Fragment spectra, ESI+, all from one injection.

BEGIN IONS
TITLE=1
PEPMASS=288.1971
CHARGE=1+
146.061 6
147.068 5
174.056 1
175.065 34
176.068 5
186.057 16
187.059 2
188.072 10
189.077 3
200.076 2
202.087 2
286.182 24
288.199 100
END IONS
The ion is C18H26NO2+. Likely class: Quinolines and derivatives. Estimated probability 1.00. Elutes at 336 s.
Peak formulas, by exact mass: 288.199 C18H26NO2+ (precursor) | 202.087 C12H12NO2+ (loss of C6H14) | 188.072 C11H10NO2+ | 146.061 C9H8NO+

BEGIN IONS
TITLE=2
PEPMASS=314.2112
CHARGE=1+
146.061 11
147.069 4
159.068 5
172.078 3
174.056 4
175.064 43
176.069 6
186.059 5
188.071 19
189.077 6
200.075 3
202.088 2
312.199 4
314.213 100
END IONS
Ion C20H28NO2+, likely [M+H]+ of C20H27NO2; structure open. Likely class: Quinolines and derivatives. Estimated probability 0.97. Elutes at 349 s.
Ranked candidates for C20H27NO2 [M+H]+: 1-hydroxy-2-[(Z)-undec-4-enyl]quinolin-4-one, CCCCCCC=CCCCc1cc(=O)c2ccccc2n1O 17% | CCCCCCC=CCCCc1[nH]c2ccccc2c(=O)c1O (in silico) 3% | not listed 80%
Peak formulas, by exact mass: 314.213 C20H28NO2+ (precursor) | 202.088 C12H12NO2+ | 188.071 C11H10NO2+ | 174.056 C10H8NO2+ | 172.078 C11H10NO+ | 146.061 C9H8NO+

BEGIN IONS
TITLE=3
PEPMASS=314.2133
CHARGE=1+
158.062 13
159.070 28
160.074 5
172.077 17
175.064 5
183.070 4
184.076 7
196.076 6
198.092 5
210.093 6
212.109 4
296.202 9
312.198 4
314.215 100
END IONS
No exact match. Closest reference: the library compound, CCCCCC=CCc1c(C)c(O)c2ccccc2[n+]1[O-] ([M+H]+ 286.1802), shifted by +28.0313 (+C2H4). Likely C20H27NO2, observed as [M+H]+. The formula is firmer than the structure. Elutes at 315 s.
Peak formulas, by exact mass: 314.215 C20H28NO2+ (precursor) | 296.202 C20H26NO+ (loss of H2O) | 212.109 C14H14NO+ | 198.092 C13H12NO+ | 184.076 C12H10NO+ | 172.077 C11H10NO+ | 158.062 C10H8NO+

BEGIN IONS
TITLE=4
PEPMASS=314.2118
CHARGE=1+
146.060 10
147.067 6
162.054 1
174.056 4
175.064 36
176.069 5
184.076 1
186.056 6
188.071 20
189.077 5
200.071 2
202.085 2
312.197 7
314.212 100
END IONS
Ion C20H28NO2+, likely [M+H]+ of C20H27NO2; structure open. Likely class: Quinolines and derivatives. Estimated probability 0.92. Elutes at 379 s.
Ranked candidates for C20H27NO2 [M+H]+: CCCCCCCCCC=Cc1cc(=O)c2ccccc2n1O (in silico) 15% | not listed 85%
Peak formulas, by exact mass: 314.212 C20H28NO2+ (precursor) | 202.085 C12H12NO2+ | 200.071 C12H10NO2+ | 188.071 C11H10NO2+ | 186.056 C11H8NO2+ | 174.056 C10H8NO2+ | 146.060 C9H8NO+

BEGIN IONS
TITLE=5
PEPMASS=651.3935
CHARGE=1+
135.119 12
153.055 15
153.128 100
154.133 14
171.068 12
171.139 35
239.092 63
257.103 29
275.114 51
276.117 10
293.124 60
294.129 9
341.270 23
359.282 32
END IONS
Ion C32H59O13+, likely [M+H]+ of C32H58O13; structure open. Likely class: Fatty Acyls. Estimated probability 0.95. Elutes at 329 s.
Ranked candidates for C32H58O13 [M+H]+: Rha-Rha-C10-C10, CCCCCCCC(CC(=O)O)OC(=O)CC(CCCCCCC)OC1OC(C)C(O)C(O)C1OC1OC(C)C(O)C(O)C1O 49% | CCCCCCCC(CC(=O)O)OC(=O)CC(CCCCCCC)OC1OC(C)C(O)C(OC2OC(C)C(O)C(O)C2O)C1O 8% | not listed 43%
Peak formulas, by exact mass: 359.282 C20H39O5+ | 341.270 C20H37O4+ | 293.124 C12H21O8+ | 275.114 C12H19O7+ | 257.103 C12H17O6+ | 239.092 C12H15O5+ | 171.139 C10H19O2+ | 171.068 C8H11O4+ | 153.128 C10H17O+ | 153.055 C8H9O3+ | 135.119 C10H15+

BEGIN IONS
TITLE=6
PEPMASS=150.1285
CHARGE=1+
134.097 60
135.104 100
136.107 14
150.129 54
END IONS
The ion is C10H16N+. Estimated probability 0.98. Elutes at 633 s.
Peak formulas, by exact mass: 150.129 C10H16N+ (precursor) | 134.097 C9H12N+ (loss of CH4)

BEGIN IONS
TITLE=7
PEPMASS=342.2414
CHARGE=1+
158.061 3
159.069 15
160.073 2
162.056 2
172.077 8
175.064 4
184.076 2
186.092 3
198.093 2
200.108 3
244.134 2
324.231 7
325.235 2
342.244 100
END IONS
Ion C22H32NO2+, likely [M+H]+ of C22H31NO2; structure open. Likely class: Quinolines and derivatives. Estimated probability 0.98. Elutes at 351 s.
Peak formulas, by exact mass: 342.244 C22H32NO2+ (precursor) | 324.231 C22H30NO+ (loss of H2O) | 244.134 C15H18NO2+ (loss of C7H14) | 200.108 C13H14NO+ | 198.093 C13H12NO+ | 186.092 C12H12NO+ | 184.076 C12H10NO+ | 172.077 C11H10NO+ | 162.056 C9H8NO2+ | 158.061 C10H8NO+

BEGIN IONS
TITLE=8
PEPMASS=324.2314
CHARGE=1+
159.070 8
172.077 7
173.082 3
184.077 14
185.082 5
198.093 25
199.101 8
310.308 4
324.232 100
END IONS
The ion is C22H30NO+. Likely class: Quinolines and derivatives. Estimated probability 1.00. Elutes at 342 s.
Peak formulas, by exact mass: 324.232 C22H30NO+ (precursor) | 198.093 C13H12NO+ | 184.077 C12H10NO+ | 172.077 C11H10NO+

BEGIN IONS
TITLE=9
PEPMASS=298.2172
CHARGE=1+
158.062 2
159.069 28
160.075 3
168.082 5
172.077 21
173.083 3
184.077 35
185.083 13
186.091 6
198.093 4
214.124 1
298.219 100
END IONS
[M+H]+ of C20H27NO; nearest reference C(CCC)CCCCC=CCc1cc(=O)c2ccccc2[nH]1, or a close isomer. Chain, branch and double-bond positions are not determined. Elutes at 337 s.
Peak formulas, by exact mass: 298.219 C20H28NO+ (precursor) | 214.124 C14H16NO+ (loss of C6H12) | 198.093 C13H12NO+ | 186.091 C12H12NO+ | 184.077 C12H10NO+ | 172.077 C11H10NO+ | 158.062 C10H8NO+

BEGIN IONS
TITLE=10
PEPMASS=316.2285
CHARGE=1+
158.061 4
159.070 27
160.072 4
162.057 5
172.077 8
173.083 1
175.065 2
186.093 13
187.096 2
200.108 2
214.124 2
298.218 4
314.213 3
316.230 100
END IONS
Ion C20H30NO2+, likely [M+H]+ of C20H29NO2; structure open. Estimated probability 1.00. Elutes at 335 s.
Ranked candidates for C20H29NO2 [M+H]+: CCCCCCCCCCCc1cc(O)c2ccccc2[n+]1[O-] (in silico) 13% | not listed 87%
Peak formulas, by exact mass: 316.230 C20H30NO2+ (precursor) | 298.218 C20H28NO+ (loss of H2O) | 214.124 C14H16NO+ | 200.108 C13H14NO+ | 186.093 C12H12NO+ | 172.077 C11H10NO+ | 162.057 C9H8NO2+ | 158.061 C10H8NO+

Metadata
The study covers: Streptomyces cattleya RLe1, Streptomyces mobaraensis RLe3, Streptomyces albospinus RLe7, Streptomyces sp. RLe9
Instrument: micrOTOF-Q II
Preparation in this study: Cultures extracted with MeOH/ACN; LC-MS/MS on micrOTOF-Q II.
Extract: MeOH/ACN
Material: culture extract
Treatment: co-culture with Pseudomonas aeruginosa PAO1
Title: Endophytic actinobacteria L ericoides interacting with Pathogens Bs3610 and PAO1
